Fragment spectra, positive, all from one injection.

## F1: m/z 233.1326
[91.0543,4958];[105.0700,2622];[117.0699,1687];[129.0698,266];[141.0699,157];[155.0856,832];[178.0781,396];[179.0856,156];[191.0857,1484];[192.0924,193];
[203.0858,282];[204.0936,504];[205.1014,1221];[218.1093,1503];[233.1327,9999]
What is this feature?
Ion formula C18H17+; adduct and structure open. Elutes at 262 s.

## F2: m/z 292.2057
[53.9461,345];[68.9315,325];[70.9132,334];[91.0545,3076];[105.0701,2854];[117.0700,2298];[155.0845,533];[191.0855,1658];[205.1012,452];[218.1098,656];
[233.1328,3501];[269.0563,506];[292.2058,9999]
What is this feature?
Ion formula C21H26N+; adduct and structure open. Elutes at 274 s.

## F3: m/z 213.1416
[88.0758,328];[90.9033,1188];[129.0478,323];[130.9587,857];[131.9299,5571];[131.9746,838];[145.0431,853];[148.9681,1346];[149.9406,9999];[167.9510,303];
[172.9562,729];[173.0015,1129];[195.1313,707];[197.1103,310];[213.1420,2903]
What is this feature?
No annotation. Elutes at 275 s.

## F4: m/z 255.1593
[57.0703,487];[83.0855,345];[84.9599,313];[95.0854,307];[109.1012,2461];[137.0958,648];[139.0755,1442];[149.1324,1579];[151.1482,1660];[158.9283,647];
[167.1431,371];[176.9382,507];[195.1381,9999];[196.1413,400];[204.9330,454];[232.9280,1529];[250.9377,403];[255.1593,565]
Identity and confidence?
Likely formula C14H22O4 ([M+H]+, ion C14H23O4+). Elutes at 286 s.

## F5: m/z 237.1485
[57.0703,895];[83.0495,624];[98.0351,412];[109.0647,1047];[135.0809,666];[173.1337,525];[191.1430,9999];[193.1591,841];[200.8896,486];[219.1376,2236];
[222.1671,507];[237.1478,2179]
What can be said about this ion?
Likely formula C14H20O3 ([M+H]+, ion C14H21O3+). Elutes at 291 s.

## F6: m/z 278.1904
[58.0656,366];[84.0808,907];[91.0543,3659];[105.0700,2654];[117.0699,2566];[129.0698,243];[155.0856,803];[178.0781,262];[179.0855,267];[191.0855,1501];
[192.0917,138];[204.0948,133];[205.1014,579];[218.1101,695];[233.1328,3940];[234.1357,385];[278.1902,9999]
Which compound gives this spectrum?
Putatively Amitriptyline (C20H23N, [M+H]+): C1Cc2ccccc2C(=CCCN(C)C)c2ccccc21 Stereochemistry is not determined. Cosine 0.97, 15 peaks. Elutes at 292 s.

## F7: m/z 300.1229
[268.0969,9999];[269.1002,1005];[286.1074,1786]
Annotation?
Likely formula C17H17NO4 ([M+H]+, ion C17H18NO4+). Elutes at 296 s.
Candidates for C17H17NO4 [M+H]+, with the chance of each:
COC(=O)c1cc2cc3c4c(c2oc1=O)CCCN4CCC3 (in silico) (0.20)
not listed (0.80)

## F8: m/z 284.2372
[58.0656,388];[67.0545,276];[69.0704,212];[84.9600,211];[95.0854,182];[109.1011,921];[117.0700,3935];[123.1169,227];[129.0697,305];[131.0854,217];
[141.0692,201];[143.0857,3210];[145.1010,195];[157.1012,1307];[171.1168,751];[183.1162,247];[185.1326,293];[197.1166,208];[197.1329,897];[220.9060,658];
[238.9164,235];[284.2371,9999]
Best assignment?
Ion formula C20H30N+; adduct and structure open. Elutes at 307 s.

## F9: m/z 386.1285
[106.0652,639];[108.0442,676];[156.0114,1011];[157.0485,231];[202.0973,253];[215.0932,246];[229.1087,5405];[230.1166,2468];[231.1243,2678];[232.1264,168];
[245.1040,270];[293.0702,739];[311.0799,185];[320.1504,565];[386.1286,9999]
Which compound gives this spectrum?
Level 3: related to the [M+H]+ ion of Sulfapyrazole, Cc1cc(NS(=O)(=O)c2ccc(N)cc2)n(-c2ccccc2)n1, with +C2H3NO (+57.0215 Da). (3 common, 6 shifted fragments) Formula C18H19N5O3S, [M+H]+. Treat the relationship as a lead only. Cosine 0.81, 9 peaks. Elutes at 309 s.

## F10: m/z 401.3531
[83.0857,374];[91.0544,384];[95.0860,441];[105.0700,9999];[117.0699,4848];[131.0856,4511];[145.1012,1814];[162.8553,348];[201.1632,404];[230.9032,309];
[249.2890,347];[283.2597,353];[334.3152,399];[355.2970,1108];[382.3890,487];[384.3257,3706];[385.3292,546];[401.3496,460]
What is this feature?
Ion formula C26H45N2O+; adduct and structure open. Elutes at 336 s.

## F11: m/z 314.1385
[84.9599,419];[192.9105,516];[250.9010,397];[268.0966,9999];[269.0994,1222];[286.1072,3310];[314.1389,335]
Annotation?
[M+H]+ of C18H19NO4: Coumarin 314, CCOC(=O)c1cc2cc3c4c(c2oc1=O)CCCN4CCC3. Elutes at 350 s.
Candidates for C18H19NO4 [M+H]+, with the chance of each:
Coumarin 314, CCOC(=O)c1cc2cc3c4c(c2oc1=O)CCCN4CCC3 (0.92)
not listed (0.08)

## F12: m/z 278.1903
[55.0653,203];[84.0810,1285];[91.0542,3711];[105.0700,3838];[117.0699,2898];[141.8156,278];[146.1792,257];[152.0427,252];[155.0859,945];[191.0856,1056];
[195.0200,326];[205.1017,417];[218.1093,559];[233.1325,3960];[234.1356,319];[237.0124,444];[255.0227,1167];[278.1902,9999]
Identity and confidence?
Ion formula C20H24N+; adduct and structure open. Likely class: Dibenzocycloheptenes. Elutes at 354 s.

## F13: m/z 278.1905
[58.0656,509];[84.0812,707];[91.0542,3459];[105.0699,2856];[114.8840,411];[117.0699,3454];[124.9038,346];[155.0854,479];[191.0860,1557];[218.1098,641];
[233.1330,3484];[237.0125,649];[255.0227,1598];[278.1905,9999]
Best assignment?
Ion formula C20H24N+; adduct and structure open. Elutes at 384 s.

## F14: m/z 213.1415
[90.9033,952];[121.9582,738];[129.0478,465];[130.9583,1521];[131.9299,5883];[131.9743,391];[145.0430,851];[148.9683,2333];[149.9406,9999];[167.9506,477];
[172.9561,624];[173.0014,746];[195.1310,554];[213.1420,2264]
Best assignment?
Unassigned. Elutes at 396 s.

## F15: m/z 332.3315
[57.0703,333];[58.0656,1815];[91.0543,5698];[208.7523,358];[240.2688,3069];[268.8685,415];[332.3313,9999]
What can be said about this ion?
Ion formula C23H42N+; adduct and structure open. Elutes at 423 s.

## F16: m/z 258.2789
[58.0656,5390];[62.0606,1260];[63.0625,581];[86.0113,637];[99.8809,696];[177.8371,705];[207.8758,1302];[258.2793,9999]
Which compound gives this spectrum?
Ion formula C16H36NO+; adduct and structure open. Elutes at 446 s.

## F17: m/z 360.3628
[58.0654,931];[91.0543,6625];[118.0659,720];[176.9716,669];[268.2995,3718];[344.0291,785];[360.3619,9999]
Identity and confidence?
Ion formula C25H46N+; adduct and structure open. Elutes at 477 s.

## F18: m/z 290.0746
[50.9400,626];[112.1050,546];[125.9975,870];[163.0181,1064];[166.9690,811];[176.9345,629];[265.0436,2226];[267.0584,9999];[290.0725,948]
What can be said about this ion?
No annotation. Elutes at 518 s.

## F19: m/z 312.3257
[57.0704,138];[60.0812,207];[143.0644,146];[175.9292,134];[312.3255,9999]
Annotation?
Ion formula C20H42NO+; adduct and structure open. Elutes at 548 s.

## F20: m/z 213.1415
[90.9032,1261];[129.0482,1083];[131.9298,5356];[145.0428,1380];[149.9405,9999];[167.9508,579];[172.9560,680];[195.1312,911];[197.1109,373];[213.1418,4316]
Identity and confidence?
No confident match or formula. Elutes at 549 s.

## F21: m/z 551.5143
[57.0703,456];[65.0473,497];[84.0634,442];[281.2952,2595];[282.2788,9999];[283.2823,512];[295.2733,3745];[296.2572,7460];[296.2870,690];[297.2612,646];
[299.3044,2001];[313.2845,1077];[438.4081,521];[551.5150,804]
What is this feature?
Best ion formula, uncertain: C34H67N2O3+. Elutes at 559 s.

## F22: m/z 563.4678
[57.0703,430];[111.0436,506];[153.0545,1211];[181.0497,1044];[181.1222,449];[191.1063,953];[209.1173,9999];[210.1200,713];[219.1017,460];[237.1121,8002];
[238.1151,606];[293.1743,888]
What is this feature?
Ion formula C35H63O5+; adduct and structure open. Elutes at 622 s.

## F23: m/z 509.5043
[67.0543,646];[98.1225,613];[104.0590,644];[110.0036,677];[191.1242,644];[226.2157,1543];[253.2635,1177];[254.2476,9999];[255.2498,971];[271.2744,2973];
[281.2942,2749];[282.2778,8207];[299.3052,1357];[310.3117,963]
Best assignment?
Likely formula C32H64N2O2 ([M+H]+, ion C32H65N2O2+). Likely class: Fatty Acyls. Elutes at 624 s.
Candidates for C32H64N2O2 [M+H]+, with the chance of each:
N-[2-(tetradecanoylamino)ethyl]hexadecanamide, CCCCCCCCCCCCCCCC(=O)NCCNC(=O)CCCCCCCCCCCCC (0.50)
not listed (0.50)

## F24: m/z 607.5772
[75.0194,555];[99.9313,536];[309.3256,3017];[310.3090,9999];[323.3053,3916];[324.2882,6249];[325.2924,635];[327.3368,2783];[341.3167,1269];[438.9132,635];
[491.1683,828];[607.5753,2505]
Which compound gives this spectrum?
Likely formula C38H74N2O3 ([M+H]+, ion C38H75N2O3+). Elutes at 626 s.

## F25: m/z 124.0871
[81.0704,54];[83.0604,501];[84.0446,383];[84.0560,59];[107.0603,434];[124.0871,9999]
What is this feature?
Ion formula C6H10N3+; adduct and structure open. Elutes at 677 s.

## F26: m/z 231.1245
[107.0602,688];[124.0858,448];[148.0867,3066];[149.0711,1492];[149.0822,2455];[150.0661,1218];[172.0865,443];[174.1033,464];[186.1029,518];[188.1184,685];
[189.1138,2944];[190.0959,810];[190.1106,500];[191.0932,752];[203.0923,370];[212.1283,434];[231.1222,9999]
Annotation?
Not annotated. Elutes at 704 s.

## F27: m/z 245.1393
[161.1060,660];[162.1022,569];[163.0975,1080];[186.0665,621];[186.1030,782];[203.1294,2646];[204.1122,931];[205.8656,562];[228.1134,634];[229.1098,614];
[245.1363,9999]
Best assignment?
Not annotated. Elutes at 705 s.

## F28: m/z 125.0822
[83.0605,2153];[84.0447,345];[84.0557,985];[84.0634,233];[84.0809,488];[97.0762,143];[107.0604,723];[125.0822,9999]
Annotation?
Ion formula C5H9N4+; adduct and structure open. Elutes at 707 s.

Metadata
MS platform: Q Exactive
Material: six-compound sulfonamide standard mix (sulfamethizole, sulfachloropyridazine, sulfadimethoxine and others)
Run type: standard
Method: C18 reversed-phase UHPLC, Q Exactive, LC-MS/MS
Dataset: ONR - Primary - Standards
Accession: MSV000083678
